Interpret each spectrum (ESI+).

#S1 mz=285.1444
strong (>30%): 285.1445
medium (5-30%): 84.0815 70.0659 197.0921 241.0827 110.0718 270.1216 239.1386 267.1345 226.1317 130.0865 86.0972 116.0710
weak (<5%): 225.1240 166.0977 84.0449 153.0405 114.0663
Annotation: Likely formula C13H20N2O5 ([M+H]+, ion C13H21N2O5+). Confidence 0.76. Observed at 26 s.
Peaks:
- 70.0659 C4H8N+
- 84.0449 C4H6NO+
- 84.0815 C5H10N+
- 86.0972 C5H12N+
- 116.0710 C5H10NO2+
- 130.0865 C6H12NO2+
- 197.0921 C9H13N2O3+ (C4H8O2 lost)
- 225.1240 C11H17N2O3+ (C2H4O2 lost)
- 226.1317 C11H18N2O3+•
- 241.0827 C10H13N2O5+ (C3H8 lost)
- 267.1345 C13H19N2O4+ (H2O lost)
- 270.1216 C12H18N2O5+•
- 285.1445 C13H21N2O5+ precursor

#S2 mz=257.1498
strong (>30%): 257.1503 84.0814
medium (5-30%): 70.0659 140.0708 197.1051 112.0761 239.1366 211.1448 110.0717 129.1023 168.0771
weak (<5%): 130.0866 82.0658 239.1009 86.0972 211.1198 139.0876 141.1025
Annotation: Tentative composition C12H21N2O4+. Class: Carboxylic acids and derivatives. Confidence 0.80. Observed at 26 s.
Peaks:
- 70.0659 C4H8N+
- 82.0658 C5H8N+
- 84.0814 C5H10N+
- 86.0972 C5H12N+
- 112.0761 C6H10NO+
- 129.1023 C6H13N2O+
- 130.0866 C6H12NO2+
- 139.0876 C7H11N2O+
- 140.0708 C7H10NO2+
- 141.1025 C7H13N2O+
- 197.1051 C10H15NO3+•
- 211.1448 C11H19N2O2+ (CH2O2 lost)
- 257.1503 C12H21N2O4+ precursor

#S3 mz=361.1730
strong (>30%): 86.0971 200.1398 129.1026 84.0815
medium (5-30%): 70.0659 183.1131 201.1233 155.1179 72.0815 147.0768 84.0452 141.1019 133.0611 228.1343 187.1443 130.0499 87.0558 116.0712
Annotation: Likely formula C14H24N4O7 ([M+H]+, ion C14H25N4O7+). Confidence 0.93. Observed at 27 s.
Peaks:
- 70.0659 C4H8N+
- 72.0815 C4H10N+
- 84.0452 C4H6NO+
- 84.0815 C5H10N+
- 86.0971 C5H12N+
- 87.0558 C3H7N2O+
- 116.0712 C5H10NO2+
- 129.1026 C6H13N2O+
- 130.0499 C5H8NO3+
- 133.0611 C4H9N2O3+
- 141.1019 C7H13N2O+
- 147.0768 C5H11N2O3+
- 155.1179 C8H15N2O+
- 183.1131 C9H15N2O2+
- 187.1443 C9H19N2O2+
- 200.1398 C9H18N3O2+
- 201.1233 C9H17N2O3+
- 228.1343 C10H18N3O3+

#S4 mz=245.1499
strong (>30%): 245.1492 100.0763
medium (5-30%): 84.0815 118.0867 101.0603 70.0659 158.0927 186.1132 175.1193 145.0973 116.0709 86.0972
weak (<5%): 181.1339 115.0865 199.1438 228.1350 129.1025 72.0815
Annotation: Ion formula C11H21N2O4+; adduct and structure open. This ion alone may not settle the call. Confidence 0.92. Observed at 27 s.
Peaks:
- 70.0659 C4H8N+
- 72.0815 C4H10N+
- 84.0815 C5H10N+
- 86.0972 C5H12N+
- 100.0763 C5H10NO+
- 101.0603 C5H9O2+
- 115.0865 C5H11N2O+
- 116.0709 C5H10NO2+
- 118.0867 C5H12NO2+
- 129.1025 C6H13N2O+
- 145.0973 C6H13N2O2+
- 181.1339 C10H17N2O+ (CH2O2 + H2O lost)
- 186.1132 C9H16NO3+ (C2H5NO lost)
- 199.1438 C10H19N2O2+ (CH2O2 lost)
- 245.1492 C11H21N2O4+ precursor

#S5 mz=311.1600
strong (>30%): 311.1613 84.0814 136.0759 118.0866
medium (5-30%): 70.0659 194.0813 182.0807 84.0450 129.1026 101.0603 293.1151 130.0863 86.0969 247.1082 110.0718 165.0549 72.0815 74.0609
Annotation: Likely formula C15H22N2O5 ([M+H]+, ion C15H23N2O5+). Confidence 0.71. Observed at 27 s.
Peaks:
- 70.0659 C4H8N+
- 72.0815 C4H10N+
- 74.0609 C3H8NO+
- 84.0450 C4H6NO+
- 84.0814 C5H10N+
- 86.0969 C5H12N+
- 101.0603 C5H9O2+
- 118.0866 C5H12NO2+
- 129.1026 C6H13N2O+
- 130.0863 C6H12NO2+
- 136.0759 C8H10NO+
- 165.0549 C9H9O3+
- 194.0813 C10H12NO3+
- 247.1082 C13H15N2O3+ (C2H8O2 lost)
- 311.1613 C15H23N2O5+ precursor

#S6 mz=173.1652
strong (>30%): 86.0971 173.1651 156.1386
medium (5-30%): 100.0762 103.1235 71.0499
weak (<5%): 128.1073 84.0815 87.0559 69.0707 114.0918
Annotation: Likely formula C9H20N2O ([M+H]+, ion C9H21N2O+). Class: Carboximidic acids and derivatives. Confidence 0.99. Observed at 28 s.
Peaks:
- 71.0499 C4H7O+
- 86.0971 C5H12N+ (C4H9NO lost)
- 100.0762 C5H10NO+ (C4H11N lost)
- 103.1235 C5H15N2+ (C4H6O lost)
- 156.1386 C9H18NO+ (NH3 lost)
- 173.1651 C9H21N2O+ precursor
Candidates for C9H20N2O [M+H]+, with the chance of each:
- N-(5-aminopentyl)butanamide, CCCC(=O)NCCCCCN (in silico), p=0.11
- N-(5-aminopentyl)-2-methylpropanamide, CC(C)C(=O)NCCCCCN, p=0.05
- something else, p=0.84

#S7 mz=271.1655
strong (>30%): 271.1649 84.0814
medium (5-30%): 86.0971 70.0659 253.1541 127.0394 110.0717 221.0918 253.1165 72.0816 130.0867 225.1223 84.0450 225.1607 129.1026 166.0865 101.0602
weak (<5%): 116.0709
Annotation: Tentative composition C13H23N2O4+. Confidence 0.80. Observed at 28 s.
Peaks:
- 70.0659 C4H8N+
- 72.0816 C4H10N+
- 84.0450 C4H6NO+
- 84.0814 C5H10N+
- 86.0971 C5H12N+
- 101.0602 C5H9O2+
- 116.0709 C5H10NO2+
- 127.0394 C6H7O3+
- 129.1026 C6H13N2O+
- 130.0867 C6H12NO2+
- 166.0865 C9H12NO2+
- 225.1607 C12H21N2O2+ (CH2O2 lost)
- 271.1649 C13H23N2O4+ precursor

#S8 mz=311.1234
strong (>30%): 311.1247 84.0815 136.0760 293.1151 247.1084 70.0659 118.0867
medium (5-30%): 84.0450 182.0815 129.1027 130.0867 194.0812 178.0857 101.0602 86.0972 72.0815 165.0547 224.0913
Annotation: Ion formula C14H19N2O6+; adduct and structure open. Class: Carboxylic acids and derivatives. Confidence 0.98. Observed at 28 s.
Peaks:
- 70.0659 C4H8N+
- 72.0815 C4H10N+
- 84.0450 C4H6NO+
- 84.0815 C5H10N+
- 86.0972 C5H12N+
- 101.0602 C5H9O2+
- 118.0867 C5H12NO2+
- 129.1027 C6H13N2O+
- 130.0867 C6H12NO2+
- 136.0760 C8H10NO+
- 165.0547 C9H9O3+
- 182.0815 C9H12NO3+
- 194.0812 C10H12NO3+
- 247.1084 C13H15N2O3+ (CH2O2 + H2O lost)
- 293.1151 C14H17N2O5+ (H2O lost)
- 311.1247 C14H19N2O6+ precursor

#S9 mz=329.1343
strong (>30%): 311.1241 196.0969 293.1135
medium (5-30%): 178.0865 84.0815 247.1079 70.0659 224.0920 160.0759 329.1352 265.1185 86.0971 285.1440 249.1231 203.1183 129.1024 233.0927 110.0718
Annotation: Likely formula C14H20N2O7 ([M+H]+, ion C14H21N2O7+). Confidence 0.95. Observed at 29 s.
Peaks:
- 70.0659 C4H8N+
- 84.0815 C5H10N+
- 86.0971 C5H12N+
- 129.1024 C6H13N2O+
- 160.0759 C10H10NO+
- 178.0865 C10H12NO2+
- 196.0969 C10H14NO3+
- 203.1183 C12H15N2O+
- 224.0920 C11H14NO4+
- 233.0927 C12H13N2O3+ (C2H8O4 lost)
- 247.1079 C13H15N2O3+ (CH6O4 lost)
- 265.1185 C13H17N2O4+ (CH2O2 + H2O lost)
- 293.1135 C14H17N2O5+ (2 H2O lost)
- 311.1241 C14H19N2O6+ (H2O lost)
- 329.1352 C14H21N2O7+ precursor

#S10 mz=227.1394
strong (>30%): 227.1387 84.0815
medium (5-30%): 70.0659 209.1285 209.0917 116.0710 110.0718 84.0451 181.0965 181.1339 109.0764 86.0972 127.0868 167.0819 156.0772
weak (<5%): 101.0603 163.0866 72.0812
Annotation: Ion formula C11H19N2O3+; adduct and structure open. Confidence 0.95. Observed at 30 s.
Peaks:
- 70.0659 C4H8N+
- 72.0812 C4H10N+
- 84.0451 C4H6NO+
- 84.0815 C5H10N+
- 86.0972 C5H12N+
- 101.0603 C5H9O2+
- 109.0764 C6H9N2+
- 116.0710 C5H10NO2+
- 127.0868 C6H11N2O+
- 163.0866 C9H11N2O+ (C2H8O2 lost)
- 167.0819 C8H11N2O2+ (C3H8O lost)
- 181.1339 C10H17N2O+ (CH2O2 lost)
- 209.1285 C11H17N2O2+ (H2O lost)
- 227.1387 C11H19N2O3+ precursor

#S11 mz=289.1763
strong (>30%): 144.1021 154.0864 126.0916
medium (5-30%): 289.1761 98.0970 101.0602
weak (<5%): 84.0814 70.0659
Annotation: Likely formula C13H24N2O5 ([M+H]+, ion C13H25N2O5+). Class: Carboxylic acids and derivatives. Confidence 0.95. Observed at 31 s.
Peaks:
- 84.0814 C5H10N+
- 98.0970 C6H12N+
- 101.0602 C5H9O2+
- 126.0916 C7H12NO+
- 144.1021 C7H14NO2+
- 154.0864 C8H12NO2+
- 289.1761 C13H25N2O5+ precursor

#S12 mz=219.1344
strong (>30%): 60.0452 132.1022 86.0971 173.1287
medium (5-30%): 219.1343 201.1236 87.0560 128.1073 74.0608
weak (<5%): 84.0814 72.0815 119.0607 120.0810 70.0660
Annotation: [M+H]+ of Serylleucine (C9H18N2O4); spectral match. CC(C)CC(NC(=O)C(N)CO)C(=O)O Could also be Ser-Ile (CCC(C)C(NC(=O)C(N)CO)C(=O)O). Belongs to Carboxylic acids and derivatives. Observed at 31 s.
Peaks:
- 60.0452 C2H6NO+
- 70.0660 C4H8N+
- 72.0815 C4H10N+
- 74.0608 C3H8NO+
- 84.0814 C5H10N+
- 86.0971 C5H12N+
- 87.0560 C3H7N2O+
- 128.1073 C7H14NO+ (C2H5NO3 lost)
- 132.1022 C6H14NO2+ (C3H5NO2 lost)
- 173.1287 C8H17N2O2+ (CH2O2 lost)
- 201.1236 C9H17N2O3+ (H2O lost)
- 219.1343 C9H19N2O4+ precursor

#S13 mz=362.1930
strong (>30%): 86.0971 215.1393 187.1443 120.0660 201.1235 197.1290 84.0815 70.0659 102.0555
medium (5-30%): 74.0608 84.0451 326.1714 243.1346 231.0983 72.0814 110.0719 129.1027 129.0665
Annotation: Likely formula C15H27N3O7 ([M+H]+, ion C15H28N3O7+). Class: Polypeptides. Confidence 0.97. Observed at 31 s.
Peaks:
- 70.0659 C4H8N+
- 72.0814 C4H10N+
- 74.0608 C3H8NO+
- 84.0451 C4H6NO+
- 84.0815 C5H10N+
- 86.0971 C5H12N+
- 102.0555 C4H8NO2+
- 110.0719 C5H8N3+
- 120.0660 C4H10NO3+
- 129.0665 C5H9N2O2+
- 129.1027 C6H13N2O+
- 187.1443 C9H19N2O2+
- 197.1290 C10H17N2O2+
- 201.1235 C9H17N2O3+
- 215.1393 C10H19N2O3+
- 231.0983 C9H15N2O5+
- 243.1346 C11H19N2O4+
- 326.1714 C15H24N3O5+ (2 H2O lost)
Candidates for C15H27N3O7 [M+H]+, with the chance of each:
- Leu-Thr-Glu, CC(C)CC(N)C(=O)NC(C(=O)NC(CCC(=O)O)C(=O)O)C(C)O, p=0.12
- Ile-Thr-Glu, CCC(C)C(N)C(=O)NC(C(=O)NC(CCC(=O)O)C(=O)O)C(C)O, p=0.09
- something else, p=0.79

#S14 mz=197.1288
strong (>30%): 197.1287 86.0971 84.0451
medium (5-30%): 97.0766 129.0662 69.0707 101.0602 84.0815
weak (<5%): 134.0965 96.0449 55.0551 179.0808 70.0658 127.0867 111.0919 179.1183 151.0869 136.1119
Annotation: Ion formula C10H17N2O2+; adduct and structure open. Class: Carboxylic acids and derivatives. Confidence 1.00. Observed at 32 s.
Peaks:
- 55.0551 C4H7+
- 69.0707 C5H9+
- 70.0658 C4H8N+
- 84.0451 C4H6NO+
- 84.0815 C5H10N+
- 86.0971 C5H12N+
- 96.0449 C5H6NO+
- 97.0766 C5H9N2+
- 101.0602 C5H9O2+ (C5H8N2 lost)
- 111.0919 C6H11N2+ (C4H6O2 lost)
- 127.0867 C6H11N2O+ (C4H6O lost)
- 129.0662 C5H9N2O2+ (C5H8 lost)
- 134.0965 C9H12N+ (CH5NO2 lost)
- 136.1119 C9H14N+ (CH3NO2 lost)
- 151.0869 C8H11N2O+ (C2H6O lost)
- 179.1183 C10H15N2O+ (H2O lost)
- 197.1287 C10H17N2O2+ precursor

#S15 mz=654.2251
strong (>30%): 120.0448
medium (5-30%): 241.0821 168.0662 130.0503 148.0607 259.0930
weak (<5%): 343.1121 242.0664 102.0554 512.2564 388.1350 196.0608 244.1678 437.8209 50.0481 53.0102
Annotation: Likely formula C27H35N5O14 ([M+H]+, ion C27H36N5O14+). Class: Carboxylic acids and derivatives. Confidence 0.93. Observed at 33 s.
Peaks:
- 102.0554 C4H8NO2+
- 120.0448 C7H6NO+
- 130.0503 C5H8NO3+
- 148.0607 C5H10NO4+
- 168.0662 C8H10NO3+
- 196.0608 C9H10NO4+
- 241.0821 C10H13N2O5+
- 242.0664 C10H12NO6+
- 259.0930 C10H15N2O6+
- 388.1350 C15H22N3O9+
Candidates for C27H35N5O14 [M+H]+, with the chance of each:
- Nc1ccc(C(=O)NC(CCC(=O)NC(CCC(=O)NC(CCC(=O)NC(CCC(=O)O)C(=O)O)C(=O)O)C(=O)O)C(=O)O)cc1 (in silico), p=0.22
- something else, p=0.78

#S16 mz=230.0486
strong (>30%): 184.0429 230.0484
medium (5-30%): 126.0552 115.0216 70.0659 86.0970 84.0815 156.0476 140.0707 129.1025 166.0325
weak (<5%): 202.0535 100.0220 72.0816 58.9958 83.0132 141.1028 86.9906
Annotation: Likely formula C9H11NO4S ([M+H]+, ion C9H12NO4S+). Class: Carboxylic acids and derivatives. Confidence 0.78. Observed at 33 s.
Peaks:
- 70.0659 C4H8N+
- 84.0815 C5H10N+
- 100.0220 C4H6NS+
- 115.0216 C5H7OS+
- 126.0552 C6H8NO2+
- 140.0707 C7H10NO2+ (C2H2O2S lost)
- 156.0476 C7H10NOS+ (C2H2O3 lost)
- 166.0325 C8H8NOS+ (CH2O2 + H2O lost)
- 184.0429 C8H10NO2S+ (CH2O2 lost)
- 202.0535 C8H12NO3S+ (CO lost)
- 230.0484 C9H12NO4S+ precursor
Candidates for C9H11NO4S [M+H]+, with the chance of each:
- CC1=C(C)C(=O)N(C(CS)C(=O)O)C1=O (in silico), p=0.07
- CC1=C(O)C(=O)C2(C)SCC(C(=O)O)N12, p=0.05
- something else, p=0.88

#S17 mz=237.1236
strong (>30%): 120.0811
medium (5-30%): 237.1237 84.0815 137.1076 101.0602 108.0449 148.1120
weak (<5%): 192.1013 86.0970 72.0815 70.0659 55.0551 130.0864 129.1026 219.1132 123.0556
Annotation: Ion formula C12H17N2O3+; adduct and structure open. Confidence 0.99. Observed at 33 s.
Peaks:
- 72.0815 C4H10N+
- 84.0815 C5H10N+
- 86.0970 C5H12N+
- 101.0602 C5H9O2+
- 108.0449 C6H6NO+
- 120.0811 C8H10N+
- 137.1076 C8H13N2+
- 148.1120 C10H14N+ (C2H3NO3 lost)
- 237.1237 C12H17N2O3+ precursor

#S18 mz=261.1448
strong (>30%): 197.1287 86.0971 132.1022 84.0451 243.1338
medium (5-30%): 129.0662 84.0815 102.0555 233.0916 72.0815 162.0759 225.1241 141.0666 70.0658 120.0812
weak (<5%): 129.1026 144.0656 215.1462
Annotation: Likely formula C11H20N2O5 ([M+H]+, ion C11H21N2O5+). Class: Carboxylic acids and derivatives. Confidence 0.96. Observed at 36 s.
Peaks:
- 70.0658 C4H8N+
- 72.0815 C4H10N+
- 84.0451 C4H6NO+
- 84.0815 C5H10N+
- 86.0971 C5H12N+
- 102.0555 C4H8NO2+
- 120.0812 C8H10N+
- 129.0662 C5H9N2O2+
- 129.1026 C6H13N2O+
- 132.1022 C6H14NO2+
- 141.0666 C6H9N2O2+
- 162.0759 C6H12NO4+ (C5H9NO lost)
- 197.1287 C10H17N2O2+ (CH2O2 + H2O lost)
- 225.1241 C11H17N2O3+ (2 H2O lost)
- 243.1338 C11H19N2O4+ (H2O lost)
Candidates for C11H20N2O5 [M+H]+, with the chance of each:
- glutamylisoleucine, CCC(C)C(NC(=O)C(N)CCC(=O)O)C(=O)O, p=0.43
- Glu-Leu, CC(C)CC(NC(=O)C(N)CCC(=O)O)C(=O)O, p=0.03
- gamma-Glu-Ile, CCC(C)C(NC(=O)CCC(N)C(=O)O)C(=O)O, p=0.03
- something else, p=0.51

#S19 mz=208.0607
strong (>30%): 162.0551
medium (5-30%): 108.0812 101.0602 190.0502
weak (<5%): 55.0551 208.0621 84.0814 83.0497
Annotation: Likely formula C10H9NO4 ([M+H]+, ion C10H10NO4+). Confidence 0.92. Observed at 37 s.
Peaks:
- 108.0812 C7H10N+ (C3O4 lost)
- 162.0551 C9H8NO2+ (CH2O2 lost)
- 190.0502 C10H8NO3+ (H2O lost)
- 208.0621 C10H10NO4+ precursor

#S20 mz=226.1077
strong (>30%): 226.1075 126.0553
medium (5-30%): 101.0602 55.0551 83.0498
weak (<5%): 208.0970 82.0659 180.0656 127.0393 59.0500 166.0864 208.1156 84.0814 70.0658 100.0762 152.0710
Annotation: Likely formula C11H15NO4 ([M+H]+, ion C11H16NO4+). Confidence 0.94. Observed at 37 s.
Peaks:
- 55.0551 C4H7+
- 59.0500 C3H7O+
- 82.0659 C5H8N+
- 83.0498 C5H7O+
- 101.0602 C5H9O2+
- 126.0553 C6H8NO2+
- 127.0393 C6H7O3+ (C5H9NO lost)
- 180.0656 C9H10NO3+ (C2H6O lost)
- 208.0970 C11H14NO3+ (H2O lost)
- 226.1075 C11H16NO4+ precursor
Candidates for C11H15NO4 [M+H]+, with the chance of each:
- 5-(3-hydroxy-2-methyl-4-oxo-1-pyridinyl)pentanoic acid, Cc1c(O)c(=O)ccn1CCCCC(=O)O, p=0.17
- Cc1cc(O)cc(=O)n1CCCCC(=O)O (in silico), p=0.06
- something else, p=0.77

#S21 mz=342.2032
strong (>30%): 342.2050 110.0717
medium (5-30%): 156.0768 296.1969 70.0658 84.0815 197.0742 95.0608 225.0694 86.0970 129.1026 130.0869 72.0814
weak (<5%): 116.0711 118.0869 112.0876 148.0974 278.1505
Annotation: Tentative composition C16H28N3O5+. This ion alone may not settle the call. Confidence 0.52. Observed at 38 s.
Peaks:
- 70.0658 C4H8N+
- 72.0814 C4H10N+
- 84.0815 C5H10N+
- 86.0970 C5H12N+
- 95.0608 C5H7N2+
- 110.0717 C5H8N3+
- 112.0876 C5H10N3+
- 116.0711 C5H10NO2+
- 118.0869 C5H12NO2+
- 129.1026 C6H13N2O+
- 130.0869 C6H12NO2+
- 148.0974 C6H14NO3+
- 156.0768 C6H10N3O2+
- 278.1505 C14H20N3O3+ (C2H8O2 lost)
- 296.1969 C15H26N3O3+ (CH2O2 lost)
- 342.2050 C16H28N3O5+ precursor

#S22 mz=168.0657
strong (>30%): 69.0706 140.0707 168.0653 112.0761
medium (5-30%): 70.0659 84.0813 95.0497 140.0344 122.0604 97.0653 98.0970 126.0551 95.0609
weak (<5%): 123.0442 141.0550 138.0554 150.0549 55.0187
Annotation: Ion formula C8H10NO3+; adduct and structure open. Confidence 0.99. Observed at 40 s.
Peaks:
- 69.0706 C5H9+ (C3HNO3 lost)
- 70.0659 C4H8N+ (C4H2O3 lost)
- 84.0813 C5H10N+ (C3O3 lost)
- 95.0497 C6H7O+ (C2H3NO2 lost)
- 97.0653 C6H9O+ (C2HNO2 lost)
- 112.0761 C6H10NO+ (C2O2 lost)
- 122.0604 C7H8NO+ (CH2O2 lost)
- 123.0442 C7H7O2+ (CH3NO lost)
- 126.0551 C6H8NO2+ (C2H2O lost)
- 138.0554 C7H8NO2+ (CH2O lost)
- 140.0344 C6H6NO3+ (C2H4 lost)
- 140.0707 C7H10NO2+ (CO lost)
- 141.0550 C7H9O3+ (HCN lost)
- 168.0653 C8H10NO3+ precursor

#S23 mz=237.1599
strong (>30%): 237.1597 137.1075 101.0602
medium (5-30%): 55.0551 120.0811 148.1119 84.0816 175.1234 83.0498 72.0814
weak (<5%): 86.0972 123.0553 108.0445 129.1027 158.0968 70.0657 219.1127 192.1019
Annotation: Ion formula C13H21N2O2+; adduct and structure open. Confidence 0.98. Observed at 41 s.
Peaks:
- 55.0551 C4H7+
- 70.0657 C4H8N+
- 72.0814 C4H10N+
- 83.0498 C5H7O+
- 84.0816 C5H10N+
- 86.0972 C5H12N+
- 101.0602 C5H9O2+
- 108.0445 C6H6NO+
- 120.0811 C8H10N+
- 123.0553 C6H7N2O+
- 129.1027 C6H13N2O+
- 137.1075 C8H13N2+
- 148.1119 C10H14N+ (C3H7NO2 lost)
- 158.0968 C11H12N+ (C2H9NO2 lost)
- 175.1234 C11H15N2+ (C2H6O2 lost)
- 192.1019 C11H14NO2+ (C2H7N lost)
- 237.1597 C13H21N2O2+ precursor

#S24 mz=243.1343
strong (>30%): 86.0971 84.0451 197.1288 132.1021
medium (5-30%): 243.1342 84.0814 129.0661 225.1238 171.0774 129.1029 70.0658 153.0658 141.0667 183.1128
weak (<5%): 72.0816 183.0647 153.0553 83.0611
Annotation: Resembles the [M+H]+ spectrum of Pyroglutamylvaline (CC(C)C(NC(=O)C1CCC(=O)N1)C(=O)O, m/z 229.1183); the precursor differs by +CH2. That gives C11H18N2O4 ([M+H]+). Reads as one more CH2 (methylated form or homolog). Treat the relationship as a lead only. Observed at 43 s.
Peaks:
- 70.0658 C4H8N+
- 72.0816 C4H10N+
- 84.0451 C4H6NO+
- 84.0814 C5H10N+
- 86.0971 C5H12N+
- 129.0661 C5H9N2O2+
- 132.1021 C6H14NO2+
- 183.1128 C9H15N2O2+ (C2H4O2 lost)
- 197.1288 C10H17N2O2+ (CH2O2 lost)
- 225.1238 C11H17N2O3+ (H2O lost)
- 243.1342 C11H19N2O4+ precursor

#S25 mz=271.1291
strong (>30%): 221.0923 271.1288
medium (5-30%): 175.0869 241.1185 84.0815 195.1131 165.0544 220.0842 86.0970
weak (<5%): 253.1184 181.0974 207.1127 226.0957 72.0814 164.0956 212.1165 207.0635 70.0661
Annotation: Likely formula C12H18N2O5 ([M+H]+, ion C12H19N2O5+). Confidence 0.77. Observed at 44 s.
Peaks:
- 72.0814 C4H10N+
- 84.0815 C5H10N+
- 86.0970 C5H12N+
- 165.0544 C9H9O3+
- 175.0869 C10H11N2O+ (C2H8O4 lost)
- 181.0974 C9H13N2O2+ (C3H6O3 lost)
- 195.1131 C10H15N2O2+ (C2H4O3 lost)
- 207.1127 C11H15N2O2+ (CH2O2 + H2O lost)
- 221.0923 C11H13N2O3+ (CH6O2 lost)
- 241.1185 C11H17N2O4+ (CH2O lost)
- 253.1184 C12H17N2O4+ (H2O lost)
- 271.1288 C12H19N2O5+ precursor

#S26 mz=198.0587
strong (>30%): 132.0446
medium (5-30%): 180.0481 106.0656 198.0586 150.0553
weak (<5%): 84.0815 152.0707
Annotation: Tentative composition C9H12NO2S+. Confidence 0.60. Observed at 45 s.
Peaks:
- 106.0656 C7H8N+ (C2H4O2S lost)
- 132.0446 C8H6NO+ (CH6OS lost)
- 150.0553 C8H8NO2+ (CH4S lost)
- 180.0481 C9H10NOS+ (H2O lost)
- 198.0586 C9H12NO2S+ precursor

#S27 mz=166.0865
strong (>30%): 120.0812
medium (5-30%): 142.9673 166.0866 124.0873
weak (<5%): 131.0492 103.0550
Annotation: Ion formula C9H12NO2+; adduct and structure open. Class: Carboxylic acids and derivatives. May be an in-source fragment. Confidence 1.00. Observed at 46 s.
Peaks:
- 120.0812 C8H10N+ (CH2O2 lost)
- 166.0866 C9H12NO2+ precursor

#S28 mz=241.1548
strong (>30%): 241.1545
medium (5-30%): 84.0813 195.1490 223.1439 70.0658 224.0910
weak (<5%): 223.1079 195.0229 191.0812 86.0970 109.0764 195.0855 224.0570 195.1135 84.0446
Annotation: Ion formula C12H21N2O3+; adduct and structure open. Confidence 0.98. Observed at 48 s.
Peaks:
- 70.0658 C4H8N+
- 84.0446 C4H6NO+
- 84.0813 C5H10N+
- 86.0970 C5H12N+
- 109.0764 C6H9N2+
- 195.1135 C10H15N2O2+ (C2H6O lost)
- 195.1490 C11H19N2O+ (CH2O2 lost)
- 223.1439 C12H19N2O2+ (H2O lost)
- 241.1545 C12H21N2O3+ precursor

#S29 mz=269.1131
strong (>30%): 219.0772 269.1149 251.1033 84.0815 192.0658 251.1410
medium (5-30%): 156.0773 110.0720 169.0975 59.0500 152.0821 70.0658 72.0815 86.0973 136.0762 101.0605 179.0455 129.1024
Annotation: Ion formula C12H17N2O5+; adduct and structure open. Confidence 0.91. Observed at 48 s.
Peaks:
- 59.0500 C3H7O+
- 70.0658 C4H8N+
- 72.0815 C4H10N+
- 84.0815 C5H10N+
- 86.0973 C5H12N+
- 101.0605 C5H9O2+
- 129.1024 C6H13N2O+
- 136.0762 C8H10NO+
- 169.0975 C8H13N2O2+
- 179.0455 C8H7N2O3+ (C4H10O2 lost)
- 192.0658 C10H10NO3+ (C2H7NO2 lost)
- 219.0772 C11H11N2O3+ (CH6O2 lost)
- 251.1033 C12H15N2O4+ (H2O lost)
- 269.1149 C12H17N2O5+ precursor

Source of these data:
Organism or sample type: Homo sapiens
Instrument: Q Exactive
Study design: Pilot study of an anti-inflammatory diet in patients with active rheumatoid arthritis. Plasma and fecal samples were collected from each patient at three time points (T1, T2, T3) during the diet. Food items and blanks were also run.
Sample metadata: treatment: anti-inflammatory diet; extract: methanol-water (1:1); time: visit T1; material: feces; clinical group: rheumatoid arthritis; method: C18 reverse phase, ESI positive, Q Exactive
Study: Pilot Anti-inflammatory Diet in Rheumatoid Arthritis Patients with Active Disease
